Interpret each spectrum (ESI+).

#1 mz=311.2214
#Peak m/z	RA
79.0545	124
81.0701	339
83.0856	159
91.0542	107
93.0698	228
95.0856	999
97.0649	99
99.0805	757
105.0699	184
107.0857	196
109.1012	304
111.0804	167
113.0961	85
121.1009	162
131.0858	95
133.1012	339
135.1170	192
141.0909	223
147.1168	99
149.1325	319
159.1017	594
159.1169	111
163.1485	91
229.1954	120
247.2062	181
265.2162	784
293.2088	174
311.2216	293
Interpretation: The ion is C18H31O4+. Observed at 3.2 min.
Annotated peaks: 79.0545 = C6H7+; 81.0701 = C6H9+; 83.0856 = C6H11+; 91.0542 = C7H7+; 93.0698 = C7H9+; 95.0856 = C7H11+; 97.0649 = C6H9O+; 99.0805 = C6H11O+; 105.0699 = C8H9+; 107.0857 = C8H11+; 109.1012 = C8H13+; 111.0804 = C7H11O+; 113.0961 = C7H13O+; 131.0858 = C10H11+; 133.1012 = C10H13+; 135.1170 = C10H15+; 141.0909 = C8H13O2+; 147.1168 = C11H15+; 149.1325 = C11H17+; 159.1017 = C8H15O3+; 159.1169 = C12H15+; 163.1485 = C12H19+; 229.1954 = C17H25+ (CH6O4 lost); 247.2062 = C17H27O+ (CH2O2 + H2O lost); 265.2162 = C17H29O2+ (CH2O2 lost); 311.2216 = C18H31O4+ (precursor)

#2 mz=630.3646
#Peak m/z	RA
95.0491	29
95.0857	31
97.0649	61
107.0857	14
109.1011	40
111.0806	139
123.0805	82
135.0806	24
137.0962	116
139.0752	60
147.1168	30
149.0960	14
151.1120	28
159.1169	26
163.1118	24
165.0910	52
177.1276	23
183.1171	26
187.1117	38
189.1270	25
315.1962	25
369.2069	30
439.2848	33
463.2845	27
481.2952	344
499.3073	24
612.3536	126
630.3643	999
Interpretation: Formula only (level 4): ion C35H52NO9+; adduct uncertain. Observed at 3.3 min.
Annotated peaks: 95.0491 = C6H7O+; 95.0857 = C7H11+; 97.0649 = C6H9O+; 107.0857 = C8H11+; 109.1011 = C8H13+; 111.0806 = C7H11O+; 123.0805 = C8H11O+; 135.0806 = C9H11O+; 137.0962 = C9H13O+; 139.0752 = C8H11O2+; 147.1168 = C11H15+; 151.1120 = C10H15O+; 159.1169 = C12H15+; 163.1118 = C11H15O+; 165.0910 = C10H13O2+; 177.1276 = C12H17O+; 183.1171 = C14H15+; 187.1117 = C13H15O+; 189.1270 = C13H17O+; 315.1962 = C20H27O3+; 369.2069 = C23H29O4+; 439.2848 = C28H39O4+; 463.2845 = C30H39O4+; 481.2952 = C30H41O5+; 499.3073 = C30H43O6+; 612.3536 = C35H50NO8+ (H2O lost); 630.3643 = C35H52NO9+ (precursor)

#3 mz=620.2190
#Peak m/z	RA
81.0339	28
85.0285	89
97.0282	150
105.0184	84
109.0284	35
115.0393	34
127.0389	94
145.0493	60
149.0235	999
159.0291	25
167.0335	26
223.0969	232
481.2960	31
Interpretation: Tentative composition C26H38NO16+. Observed at 3.3 min.
Annotated peaks: 85.0285 = C4H5O2+; 97.0282 = C5H5O2+; 105.0184 = C3H5O4+; 127.0389 = C6H7O3+; 145.0493 = C6H9O4+; 149.0235 = C8H5O3+; 223.0969 = C12H15O4+

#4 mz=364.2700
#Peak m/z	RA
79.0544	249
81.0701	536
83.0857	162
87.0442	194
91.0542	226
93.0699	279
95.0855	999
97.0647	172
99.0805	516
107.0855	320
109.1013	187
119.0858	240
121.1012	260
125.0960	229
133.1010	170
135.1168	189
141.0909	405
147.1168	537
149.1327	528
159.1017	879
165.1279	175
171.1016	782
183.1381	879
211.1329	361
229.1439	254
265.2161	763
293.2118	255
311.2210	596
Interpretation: Ion C18H38NO6+, likely [M+NH4]+ of C18H34O6; structure open. Observed at 3.3 min.
Annotated peaks: 79.0544 = C6H7+; 81.0701 = C6H9+; 83.0857 = C6H11+; 87.0442 = C4H7O2+; 91.0542 = C7H7+; 93.0699 = C7H9+; 95.0855 = C7H11+; 97.0647 = C6H9O+; 99.0805 = C6H11O+; 107.0855 = C8H11+; 109.1013 = C8H13+; 119.0858 = C9H11+; 125.0960 = C8H13O+; 133.1010 = C10H13+; 135.1168 = C10H15+; 141.0909 = C8H13O2+; 147.1168 = C11H15+; 149.1327 = C11H17+; 159.1017 = C8H15O3+; 165.1279 = C11H17O+; 171.1016 = C9H15O3+; 183.1381 = C11H19O2+; 265.2161 = C17H29O2+ (CH9NO4 lost); 293.2118 = C18H29O3+ (H9NO3 lost); 311.2210 = C18H31O4+ (2 H2O + NH3 lost)

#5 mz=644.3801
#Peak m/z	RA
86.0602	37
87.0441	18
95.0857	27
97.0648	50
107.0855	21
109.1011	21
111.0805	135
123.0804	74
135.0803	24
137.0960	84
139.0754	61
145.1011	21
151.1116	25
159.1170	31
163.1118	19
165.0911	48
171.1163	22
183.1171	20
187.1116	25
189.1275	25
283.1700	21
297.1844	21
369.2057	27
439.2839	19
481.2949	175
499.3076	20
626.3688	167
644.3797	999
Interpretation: Level 4: C36H54NO9+. Observed at 3.3 min.
Annotated peaks: 86.0602 = C4H8NO+; 87.0441 = C4H7O2+; 95.0857 = C7H11+; 97.0648 = C6H9O+; 107.0855 = C8H11+; 109.1011 = C8H13+; 111.0805 = C7H11O+; 123.0804 = C8H11O+; 135.0803 = C9H11O+; 137.0960 = C9H13O+; 139.0754 = C8H11O2+; 145.1011 = C11H13+; 151.1116 = C10H15O+; 159.1170 = C12H15+; 163.1118 = C11H15O+; 165.0911 = C10H13O2+; 171.1163 = C13H15+; 183.1171 = C14H15+; 187.1116 = C13H15O+; 189.1275 = C13H17O+; 283.1700 = C19H23O2+; 297.1844 = C20H25O2+; 369.2057 = C23H29O4+; 439.2839 = C28H39O4+; 481.2949 = C30H41O5+; 499.3076 = C30H43O6+; 626.3688 = C36H52NO8+ (H2O lost); 644.3797 = C36H54NO9+ (precursor)

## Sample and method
Organism or sample type: Cucumis melo
Instrument: Q Exactive
Material: root, start section
Time: 5 days
Title: bacterized roots
